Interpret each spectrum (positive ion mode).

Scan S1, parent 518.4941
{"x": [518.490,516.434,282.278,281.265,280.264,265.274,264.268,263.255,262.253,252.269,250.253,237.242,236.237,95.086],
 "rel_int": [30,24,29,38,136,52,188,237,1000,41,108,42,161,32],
 "label": ["precursor","","","","C18H34NO+","","","","C18H32N+","C17H34N+","C17H32N+","","C16H30N+",""]}
Identity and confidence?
Ion formula C34H64NO2+; adduct and structure open. May be an in-source fragment. Eluted at 9.2 min.

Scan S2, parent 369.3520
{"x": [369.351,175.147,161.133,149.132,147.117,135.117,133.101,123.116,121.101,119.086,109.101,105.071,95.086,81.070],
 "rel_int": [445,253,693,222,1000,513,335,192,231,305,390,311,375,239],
 "label": ["precursor","C13H19+","C12H17+","C11H17+","C11H15+","C10H15+","C10H13+","C9H15+","C9H13+","C9H11+","C8H13+","C8H9+","C7H11+","C6H9+"]}
Best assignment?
Ion formula C27H45+; adduct and structure open. Class: Steroids and steroid derivatives. Eluted at 9.3 min.

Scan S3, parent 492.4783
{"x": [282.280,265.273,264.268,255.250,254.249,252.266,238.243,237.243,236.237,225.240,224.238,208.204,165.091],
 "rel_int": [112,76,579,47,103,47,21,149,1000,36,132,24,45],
 "label": ["C18H36NO+","","C18H34N+","","","","","","C16H30N+","","C15H30N+","","C10H13O2+"]}
What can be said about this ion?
Level 3: Cer 32:1;O2 | C32H63NO3 | [M+H-H2O]+. Eluted at 9.1 min.

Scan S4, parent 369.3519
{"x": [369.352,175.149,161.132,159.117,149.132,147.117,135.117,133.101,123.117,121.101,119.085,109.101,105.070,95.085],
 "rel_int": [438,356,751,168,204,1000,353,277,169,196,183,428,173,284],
 "label": ["precursor","C13H19+","C12H17+","C12H15+","C11H17+","C11H15+","C10H15+","C10H13+","C9H15+","C9H13+","C9H11+","C8H13+","C8H9+","C7H11+"]}
What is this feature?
Ion formula C27H45+; adduct and structure open. Class: Steroids and steroid derivatives. May be an in-source fragment. Eluted at 9.4 min.

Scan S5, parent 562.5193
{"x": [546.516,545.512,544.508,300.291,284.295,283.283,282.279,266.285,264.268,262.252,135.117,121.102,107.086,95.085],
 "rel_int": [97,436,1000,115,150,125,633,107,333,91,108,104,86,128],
 "label": ["","","C36H66NO2+ (loss of H2O)","","C18H38NO+","","C18H36NO+","C18H36N+","C18H34N+","C18H32N+","C10H15+","C9H13+","C8H11+","C7H11+"]}
What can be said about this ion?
Level 3: Cer 18:1;O2/18:2 | C36H67NO3 | [M+H]+. Eluted at 9.1 min.

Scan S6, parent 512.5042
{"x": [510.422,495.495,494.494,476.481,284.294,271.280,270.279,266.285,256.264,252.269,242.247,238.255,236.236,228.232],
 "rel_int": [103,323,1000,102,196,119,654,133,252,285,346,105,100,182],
 "label": ["","","C32H64NO2+ (loss of H2O)","","","","C17H36NO+","C18H36N+","C16H34NO+","C17H34N+","C15H32NO+","","","C14H30NO+"]}
Best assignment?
C32H66NO3+; most likely C32H65NO3 as [M+H]+. No structure assigned. Class: Sphingolipids. Eluted at 9.2 min.

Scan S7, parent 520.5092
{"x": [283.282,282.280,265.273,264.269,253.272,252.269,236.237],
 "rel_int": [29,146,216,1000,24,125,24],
 "label": ["","C18H36NO+","","C18H34N+","","C17H34N+",""]}
What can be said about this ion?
ceramide; Cer 18:1;O2/16:0; C34H67NO3; [M+H-H2O]+. Eluted at 9.7 min.

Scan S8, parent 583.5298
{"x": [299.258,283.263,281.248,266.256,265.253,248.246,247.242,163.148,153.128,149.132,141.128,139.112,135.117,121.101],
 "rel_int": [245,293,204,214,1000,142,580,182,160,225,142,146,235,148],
 "label": ["C18H35O3+","C18H35O2+","C18H33O2+","","C18H33O+","","C18H31+","C12H19+","C10H17O+","C11H17+","C9H17O+","C9H15O+","C10H15+","C9H13+"]}
What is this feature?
C36H71O5+; most likely C36H70O5 as [M+H]+. No structure assigned. Eluted at 9.3 min.
Possible structures for C36H70O5 [M+H]+ (probability): 12-(12-hydroxyoctadecanoyloxy)octadecanoic acid, CCCCCCC(O)CCCCCCCCCCC(=O)OC(CCCCCC)CCCCCCCCCCC(=O)O (15%) | 12-(7-hydroxyoctadecanoyloxy)octadecanoic acid, CCCCCCCCCCCC(O)CCCCCC(=O)OC(CCCCCC)CCCCCCCCCCC(=O)O (8%) | 8-hydroxyoctadecanoyl 8-hydroxyoctadecanoate, CCCCCCCCCCC(O)CCCCCCC(=O)OC(=O)CCCCCCC(O)CCCCCCCCCC (5%) | other (72%)

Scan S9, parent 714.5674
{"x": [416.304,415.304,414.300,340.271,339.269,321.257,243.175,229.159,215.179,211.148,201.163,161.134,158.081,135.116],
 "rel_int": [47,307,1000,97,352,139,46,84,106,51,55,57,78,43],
 "label": ["","","C26H40NO3+","","C24H35O+","C24H33+","C17H23O+","C16H21O+","C16H23+","C16H19+","C15H21+","","C7H12NO3+","C10H15+"]}
Identity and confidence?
C44H76NO6+; most likely C44H75NO6 as [M+H]+. No structure assigned. Class: Steroids and steroid derivatives. Eluted at 9.4 min.
Possible structures for C44H75NO6 [M+H]+ (probability): CCCCCCCCC=CCCCCCCCC(=O)OC1CCC2(C)C(CCC3C2CC(O)C2(C)C(C(C)CCC(=O)NCC(=O)O)CCC32)C1 (in silico) (14%) | other (86%)

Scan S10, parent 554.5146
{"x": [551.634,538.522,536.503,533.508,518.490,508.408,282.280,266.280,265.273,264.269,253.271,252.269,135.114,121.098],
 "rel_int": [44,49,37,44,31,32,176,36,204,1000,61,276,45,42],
 "label": ["","","","","","","","","","C18H34N+","","C17H34N+","",""]}
Identity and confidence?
C34H68NO4+; most likely C34H67NO4 as [M+H]+. No structure assigned. Eluted at 9.4 min.

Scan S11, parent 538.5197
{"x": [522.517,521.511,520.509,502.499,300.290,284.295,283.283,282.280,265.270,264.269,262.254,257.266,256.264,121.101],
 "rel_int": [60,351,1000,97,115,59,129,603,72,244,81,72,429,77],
 "label": ["","","C34H66NO2+ (loss of H2O)","C34H64NO+ (loss of 2 H2O)","C18H38NO2+","C18H38NO+","","C18H36NO+","","C18H34N+","C18H32N+","","C16H34NO+","C9H13+"]}
Which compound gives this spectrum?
[M+H]+ of Cer 34:1;O2, C34H67NO3. Eluted at 9.4 min.

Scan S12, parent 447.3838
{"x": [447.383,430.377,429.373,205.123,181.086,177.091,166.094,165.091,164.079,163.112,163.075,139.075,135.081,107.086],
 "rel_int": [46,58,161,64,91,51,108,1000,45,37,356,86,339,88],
 "label": ["precursor","","C29H49O2+ (loss of H2O)","C13H17O2+","C10H13O3+","C11H13O2+","","C10H13O2+","","","C10H11O2+","C8H11O2+","C9H11O+","C8H11+"]}
What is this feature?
Ion formula C29H51O3+; adduct and structure open. Class: Prenol lipids. Eluted at 9.3 min.

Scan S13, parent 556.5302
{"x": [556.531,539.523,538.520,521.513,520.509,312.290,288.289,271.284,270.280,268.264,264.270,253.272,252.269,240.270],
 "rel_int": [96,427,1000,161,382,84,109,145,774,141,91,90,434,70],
 "label": ["precursor","","C34H68NO3+ (loss of H2O)","","C34H66NO2+ (loss of 2 H2O)","C19H38NO2+","C17H38NO2+","","C17H36NO+","C17H34NO+","","","C17H34N+","C16H34N+"]}
Identity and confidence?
C34H70NO4+; most likely C34H69NO4 as [M+H]+. No structure assigned. Class: Sphingolipids. Eluted at 9.0 min.

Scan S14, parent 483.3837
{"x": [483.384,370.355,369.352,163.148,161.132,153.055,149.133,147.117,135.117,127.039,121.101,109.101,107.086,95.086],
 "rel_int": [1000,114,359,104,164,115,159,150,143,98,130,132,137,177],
 "label": ["precursor","","C27H45+","C12H19+","C12H17+","C8H9O3+","C11H17+","C11H15+","C10H15+","C6H7O3+","C9H13+","C8H13+","C8H11+","C7H11+"]}
What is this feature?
Ion formula C32H51O3+; adduct and structure open. Eluted at 9.7 min.

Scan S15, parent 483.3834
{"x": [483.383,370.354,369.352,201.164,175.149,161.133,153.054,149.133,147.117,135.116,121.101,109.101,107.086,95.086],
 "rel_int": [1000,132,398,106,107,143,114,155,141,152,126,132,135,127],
 "label": ["precursor","","C27H45+","C15H21+","C13H19+","C12H17+","C8H9O3+","C11H17+","C11H15+","C10H15+","C9H13+","C8H13+","C8H11+","C7H11+"]}
Identity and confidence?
Ion formula C32H51O3+; adduct and structure open. Eluted at 9.7 min.

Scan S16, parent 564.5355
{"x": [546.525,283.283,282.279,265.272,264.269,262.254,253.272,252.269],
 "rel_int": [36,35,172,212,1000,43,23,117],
 "label": ["","","C18H36NO+","","C18H34N+","C18H32N+","","C17H34N+"]}
What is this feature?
Fragments are those of a ceramide. Mass fits Cer 18:1;O2/18:1, C36H69NO3, as [M+H]+. Eluted at 9.7 min.

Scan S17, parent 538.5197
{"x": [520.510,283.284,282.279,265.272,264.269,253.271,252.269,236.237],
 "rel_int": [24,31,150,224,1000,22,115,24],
 "label": ["","","C18H36NO+","","C18H34N+","","C17H34N+",""]}
Annotation?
ceramide; Cer 18:1;O2/16:0; C34H67NO3; [M+H]+. Double-bond positions are not determined. Eluted at 9.7 min.

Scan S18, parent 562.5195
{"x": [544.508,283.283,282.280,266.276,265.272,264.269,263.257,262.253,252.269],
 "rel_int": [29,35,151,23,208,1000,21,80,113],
 "label": ["","","C18H36NO+","","","C18H34N+","","C18H32N+","C17H34N+"]}
Annotation?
ceramide; Cer 18:1;O2/18:2; C36H67NO3; [M+H]+. Eluted at 9.3 min.

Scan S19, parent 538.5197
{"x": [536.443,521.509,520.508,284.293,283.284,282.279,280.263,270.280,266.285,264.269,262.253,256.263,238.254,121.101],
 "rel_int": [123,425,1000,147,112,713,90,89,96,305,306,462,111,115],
 "label": ["","","C34H66NO2+ (loss of H2O)","","","C18H36NO+","C18H34NO+","C17H36NO+","C18H36N+","C18H34N+","C18H32N+","C16H34NO+","","C9H13+"]}
Which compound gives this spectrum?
[M+H]+ of Cer 34:1;O2, C34H67NO3 (rule-based lipid annotation). Eluted at 9.4 min.

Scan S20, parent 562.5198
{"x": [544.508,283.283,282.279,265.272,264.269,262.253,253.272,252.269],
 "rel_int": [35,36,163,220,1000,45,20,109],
 "label": ["","","C18H36NO+","","C18H34N+","C18H32N+","","C17H34N+"]}
Which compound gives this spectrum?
Cer 18:1;O2/18:2, C36H67NO3, [M+H]+; ceramide by its class-specific fragments. Double-bond positions are not determined. Eluted at 9.3 min.

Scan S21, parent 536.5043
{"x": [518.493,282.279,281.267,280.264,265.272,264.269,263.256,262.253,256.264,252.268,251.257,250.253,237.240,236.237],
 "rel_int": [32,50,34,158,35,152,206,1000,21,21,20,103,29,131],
 "label": ["","C18H36NO+","","C18H34NO+","","C18H34N+","","C18H32N+","","","","C17H32N+","","C16H30N+"]}
Annotation?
Ion formula C34H66NO3+; adduct and structure open. Class: Sphingolipids. Eluted at 9.2 min.

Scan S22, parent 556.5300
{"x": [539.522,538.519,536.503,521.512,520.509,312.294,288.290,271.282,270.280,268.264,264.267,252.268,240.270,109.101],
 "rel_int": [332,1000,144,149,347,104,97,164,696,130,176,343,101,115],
 "label": ["","C34H68NO3+ (loss of H2O)","","","C34H66NO2+ (loss of 2 H2O)","","C17H38NO2+","","C17H36NO+","C17H34NO+","","C17H34N+","","C8H13+"]}
What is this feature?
C34H70NO4+; most likely C34H69NO4 as [M+H]+. No structure assigned. Class: Sphingolipids. Eluted at 9.1 min.

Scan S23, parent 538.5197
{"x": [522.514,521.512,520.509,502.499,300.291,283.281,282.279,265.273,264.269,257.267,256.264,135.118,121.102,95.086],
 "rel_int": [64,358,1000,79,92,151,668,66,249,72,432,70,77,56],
 "label": ["","","C34H66NO2+ (loss of H2O)","C34H64NO+ (loss of 2 H2O)","","","C18H36NO+","","C18H34N+","","C16H34NO+","C10H15+","C9H13+","C7H11+"]}
What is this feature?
[M+H]+ of Cer 34:1;O2, C34H67NO3. Eluted at 9.4 min.

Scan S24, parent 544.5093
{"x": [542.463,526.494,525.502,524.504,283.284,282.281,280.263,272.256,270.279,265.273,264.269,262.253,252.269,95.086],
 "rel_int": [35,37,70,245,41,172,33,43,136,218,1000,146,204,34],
 "label": ["","","","","","","","","C17H36NO+","","C18H34N+","C18H32N+","C17H34N+",""]}
What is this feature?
Level 3: Cer 18:1;O2/18:2 | C36H67NO3 | [M+H-H2O]+. Eluted at 9.3 min.

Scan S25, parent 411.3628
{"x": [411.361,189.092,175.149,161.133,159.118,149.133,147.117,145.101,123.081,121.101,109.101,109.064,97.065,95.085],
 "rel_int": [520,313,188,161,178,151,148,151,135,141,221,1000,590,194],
 "label": ["precursor","","C13H19+","C12H17+","C12H15+","C11H17+","C11H15+","C11H13+","C8H11O+","C9H13+","C8H13+","C7H9O+","C6H9O+","C7H11+"]}
Best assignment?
C29H47O+; most likely C29H46O as [M+H]+. No structure assigned. Class: Steroids and steroid derivatives. Eluted at 9.0 min.
Possible structures for C29H46O [M+H]+ (probability): Stigmasta-4,22-dien-3-one, CCC(C=CC(C)C1CCC2C3CCC4=CC(=O)CCC4(C)C3CCC12C)C(C)C (21%) | C=C(CCC(C)C1CCC2C3CCC4=CC(=O)CCC4(C)C3CCC12C)C(C)CC (3%) | other (76%)

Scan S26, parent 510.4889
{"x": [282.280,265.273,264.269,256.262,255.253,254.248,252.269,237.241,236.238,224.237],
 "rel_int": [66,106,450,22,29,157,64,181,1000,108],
 "label": ["C18H36NO+","","C18H34N+","","","C16H32NO+","C17H34N+","","C16H30N+","C15H30N+"]}
Identity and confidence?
Cer 32:1;O2, C32H63NO3, [M+H]+; ceramide by its class-specific fragments. Eluted at 9.1 min.

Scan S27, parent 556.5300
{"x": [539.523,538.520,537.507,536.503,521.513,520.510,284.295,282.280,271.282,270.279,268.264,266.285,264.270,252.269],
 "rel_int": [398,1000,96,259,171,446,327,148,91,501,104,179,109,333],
 "label": ["","C34H68NO3+ (loss of H2O)","","","","C34H66NO2+ (loss of 2 H2O)","C18H38NO+","C18H36NO+","","C17H36NO+","C17H34NO+","C18H36N+","","C17H34N+"]}
Identity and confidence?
C34H70NO4+; most likely C34H69NO4 as [M+H]+. No structure assigned. Class: Sphingolipids. Eluted at 9.2 min.

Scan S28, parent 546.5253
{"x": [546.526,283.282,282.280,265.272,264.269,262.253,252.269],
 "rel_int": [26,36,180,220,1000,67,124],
 "label": ["precursor","","C18H36NO+","","C18H34N+","C18H32N+","C17H34N+"]}
Identity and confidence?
ceramide; Cer 18:1;O2/18:1; C36H69NO3; [M+H-H2O]+. Eluted at 9.7 min.

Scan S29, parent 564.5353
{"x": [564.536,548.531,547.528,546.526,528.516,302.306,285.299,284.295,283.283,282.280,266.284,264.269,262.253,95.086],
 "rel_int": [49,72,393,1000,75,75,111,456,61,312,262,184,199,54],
 "label": ["precursor","","","C36H68NO2+ (loss of H2O)","","C18H40NO2+","","C18H38NO+","","C18H36NO+","C18H36N+","C18H34N+","C18H32N+","C7H11+"]}
What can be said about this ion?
C36H70NO3+; most likely C36H69NO3 as [M+H]+. No structure assigned. Class: Sphingolipids. Eluted at 9.5 min.

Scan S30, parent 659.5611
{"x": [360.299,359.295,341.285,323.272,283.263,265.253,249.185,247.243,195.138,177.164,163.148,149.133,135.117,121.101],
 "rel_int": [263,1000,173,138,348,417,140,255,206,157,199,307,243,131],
 "label": ["","C24H39O2+","C24H37O+","","C18H35O2+","C18H33O+","C16H25O2+","C18H31+","C12H19O2+","C13H21+","C12H19+","C11H17+","C10H15+","C9H13+"]}
Identity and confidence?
C42H75O5+; most likely C42H74O5 as [M+H]+. No structure assigned. Class: Steroids and steroid derivatives. Eluted at 9.5 min.

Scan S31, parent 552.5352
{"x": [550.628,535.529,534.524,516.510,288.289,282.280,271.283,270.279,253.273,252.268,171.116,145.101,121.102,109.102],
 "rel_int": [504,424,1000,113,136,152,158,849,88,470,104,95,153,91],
 "label": ["","","C35H68NO2+ (loss of H2O)","","","C18H36NO+","","C17H36NO+","","C17H34N+","C13H15+","C11H13+","C9H13+","C8H13+"]}
Identity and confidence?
C35H70NO3+; most likely C35H69NO3 as [M+H]+. No structure assigned. Class: Sphingolipids. Eluted at 9.8 min.

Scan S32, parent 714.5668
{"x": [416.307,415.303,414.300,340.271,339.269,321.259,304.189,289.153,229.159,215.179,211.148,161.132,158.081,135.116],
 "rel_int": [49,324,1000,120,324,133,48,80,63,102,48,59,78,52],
 "label": ["","","C26H40NO3+","","C24H35O+","C24H33+","","","C16H21O+","C16H23+","C16H19+","C12H17+","C7H12NO3+","C10H15+"]}
What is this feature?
C44H76NO6+; most likely C44H75NO6 as [M+H]+. No structure assigned. Class: Steroids and steroid derivatives. Eluted at 9.0 min.
Possible structures for C44H75NO6 [M+H]+ (probability): CCCCCCCCC=CCCCCCCCC(=O)OC1CCC2(C)C(CCC3C2CC(O)C2(C)C(C(C)CCC(=O)NCC(=O)O)CCC32)C1 (in silico) (14%) | other (86%)

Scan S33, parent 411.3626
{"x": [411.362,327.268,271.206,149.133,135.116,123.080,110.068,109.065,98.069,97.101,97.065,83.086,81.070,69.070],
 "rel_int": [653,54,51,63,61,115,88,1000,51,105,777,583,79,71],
 "label": ["precursor","C23H35O+ (loss of C6H12)","C19H27O+","C11H17+","C10H15+","C8H11O+","","C7H9O+","","C7H13+","C6H9O+","C6H11+","C6H9+","C5H9+"]}
What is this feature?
C29H47O+; most likely C29H46O as [M+H]+. No structure assigned. Class: Steroids and steroid derivatives. Eluted at 9.4 min.
Possible structures for C29H46O [M+H]+ (probability): Stigmasta-4,22-dien-3-one, CCC(C=CC(C)C1CCC2C3CCC4=CC(=O)CCC4(C)C3CCC12C)C(C)C (21%) | C=C(CCC(C)C1CCC2C3CCC4=CC(=O)CCC4(C)C3CCC12C)C(C)CC (3%) | other (76%)
